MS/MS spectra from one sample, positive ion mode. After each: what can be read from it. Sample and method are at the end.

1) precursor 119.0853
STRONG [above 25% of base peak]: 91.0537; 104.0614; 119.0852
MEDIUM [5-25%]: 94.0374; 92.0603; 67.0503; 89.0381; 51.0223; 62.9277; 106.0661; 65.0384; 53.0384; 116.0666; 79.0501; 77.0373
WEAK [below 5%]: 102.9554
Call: Composition C9H11+; not identified further. Confidence 0.96. Elutes at 2.1 min.
Peaks:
- 119.0852: C9H11+ precursor
- 91.0537: C7H7+ (C2H4 lost)
- 89.0381: C7H5+ (C2H6 lost)
- 77.0373: C6H5+ (C3H6 lost)
- 65.0384: C5H5+ (C4H6 lost)
- 53.0384: C4H5+ (C5H6 lost)
- 51.0223: C4H3+ (C5H8 lost)

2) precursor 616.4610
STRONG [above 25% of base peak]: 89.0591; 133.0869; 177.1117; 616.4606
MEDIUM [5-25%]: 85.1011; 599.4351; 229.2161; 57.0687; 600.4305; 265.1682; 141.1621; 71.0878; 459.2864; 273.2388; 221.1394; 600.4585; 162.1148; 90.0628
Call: Level 3: related to the [M+NH4]+ ion of Polidocanol, CCCCCCCCCCCCOCCOCCOCCOCCOCCOCCOCCOCCOCCO, with +O (+15.9949 Da). So [M+NH4]+ of C30H62O11. Treat the relationship as a lead only. Elutes at 2.3 min.
Peaks:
- 616.4606: C30H66NO11+ precursor
- 599.4351: C30H63O11+ (NH3 lost)
- 273.2388: C16H33O3+
- 229.2161: C14H29O2+
- 221.1394: C10H21O5+
- 177.1117: C8H17O4+
- 133.0869: C6H13O3+
- 89.0591: C4H9O2+
- 85.1011: C6H13+
- 57.0687: C4H9+

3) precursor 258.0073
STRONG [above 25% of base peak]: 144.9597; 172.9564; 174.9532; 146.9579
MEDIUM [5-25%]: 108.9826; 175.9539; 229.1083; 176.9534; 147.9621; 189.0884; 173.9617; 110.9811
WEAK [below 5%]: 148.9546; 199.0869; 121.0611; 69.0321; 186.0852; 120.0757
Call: Composition C11H10Cl2NO2+; not identified further. Confidence 0.99. Elutes at 1.8 min.
Peaks:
- 172.9564: C7H3Cl2O+ (C4H7NO lost)
- 148.9546: C5H3Cl2O+ (C6H7NO lost)
- 144.9597: C6H3Cl2+ (C5H7NO2 lost)

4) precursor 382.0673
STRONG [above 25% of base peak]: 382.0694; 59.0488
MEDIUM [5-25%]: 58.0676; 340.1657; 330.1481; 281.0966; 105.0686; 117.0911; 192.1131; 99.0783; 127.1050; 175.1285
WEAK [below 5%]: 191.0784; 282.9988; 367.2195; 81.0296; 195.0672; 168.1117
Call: Level 4: C16H14F2N3O4S+. Elutes at 1.5 min.
Peaks:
- 382.0694: C16H14F2N3O4S+ precursor
- 105.0686: C8H9+
- 59.0488: C3H7O+

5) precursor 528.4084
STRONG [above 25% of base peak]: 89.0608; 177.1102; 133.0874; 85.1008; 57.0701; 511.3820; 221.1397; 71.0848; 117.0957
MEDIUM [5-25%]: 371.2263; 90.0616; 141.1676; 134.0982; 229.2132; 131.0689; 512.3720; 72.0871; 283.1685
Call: Composition C26H58NO9+; not identified further. Likely class: Organooxygen compounds. Confidence 1.00. Elutes at 2.4 min.
Peaks:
- 511.3820: C26H55O9+ (NH3 lost)
- 371.2263: C16H35O9+ (C10H23N lost)
- 229.2132: C14H29O2+
- 177.1102: C8H17O4+
- 131.0689: C6H11O3+
- 89.0608: C4H9O2+
- 85.1008: C6H13+
- 71.0848: C5H11+
- 57.0701: C4H9+

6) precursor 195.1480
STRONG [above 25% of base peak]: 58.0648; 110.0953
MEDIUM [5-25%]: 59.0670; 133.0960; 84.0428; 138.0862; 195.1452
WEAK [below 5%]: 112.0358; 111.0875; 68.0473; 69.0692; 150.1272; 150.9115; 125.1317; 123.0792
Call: Composition C11H19N2O+; not identified further. Confidence 1.00. Elutes at 1.6 min.
Peaks:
- 110.0953: C7H12N+ (C4H7NO lost)
- 84.0428: C4H6NO+ (C7H13N lost)
- 58.0648: C3H8N+ (C8H11NO lost)

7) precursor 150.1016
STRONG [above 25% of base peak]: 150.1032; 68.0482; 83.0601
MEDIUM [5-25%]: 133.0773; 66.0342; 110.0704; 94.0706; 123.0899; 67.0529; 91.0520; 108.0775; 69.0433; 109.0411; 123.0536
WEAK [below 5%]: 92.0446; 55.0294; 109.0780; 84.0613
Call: C8H12N3+; most likely C8H11N3 as [M+H]+. No structure assigned. Confidence 0.95. Elutes at 0.4 min.
Peaks:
- 150.1032: C8H12N3+ precursor
- 123.0899: C7H11N2+ (HCN lost)
- 110.0704: C5H8N3+ (C3H4 lost)
- 83.0601: C4H7N2+ (C4H5N lost)
- 69.0433: C3H5N2+ (C5H7N lost)
- 68.0482: C4H6N+ (C4H6N2 lost)
- 67.0529: C5H7+ (C3H5N3 lost)
- 66.0342: C4H4N+ (C4H8N2 lost)
- 55.0294: C2H3N2+ (C6H9N lost)

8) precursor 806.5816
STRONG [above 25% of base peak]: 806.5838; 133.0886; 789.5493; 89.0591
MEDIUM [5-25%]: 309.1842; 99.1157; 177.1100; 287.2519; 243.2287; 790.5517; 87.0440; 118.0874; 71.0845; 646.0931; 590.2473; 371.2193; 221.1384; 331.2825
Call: Composition C39H84NO15+; not identified further. Likely class: Organooxygen compounds. Confidence 0.94. Elutes at 2.4 min.
Peaks:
- 806.5838: C39H84NO15+ precursor
- 789.5493: C39H81O15+ (NH3 lost)
- 371.2193: C23H31O4+
- 331.2825: C19H39O4+
- 309.1842: C21H25O2+
- 243.2287: C15H31O2+
- 221.1384: C10H21O5+
- 177.1100: C8H17O4+
- 99.1157: C7H15+
- 89.0591: C4H9O2+
- 87.0440: C4H7O2+
- 71.0845: C5H11+

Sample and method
Organism or sample type: Antarctic bacteria
Instrument: Agilent QTOF
Preparation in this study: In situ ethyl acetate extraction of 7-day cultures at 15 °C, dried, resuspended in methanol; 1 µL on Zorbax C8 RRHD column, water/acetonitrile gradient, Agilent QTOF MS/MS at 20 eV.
Run details: medium: ISP4; treatment: untreated control
Data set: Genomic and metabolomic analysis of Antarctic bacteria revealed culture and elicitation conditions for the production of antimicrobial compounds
Tags: Metabolome, Antarctic, Bacteria
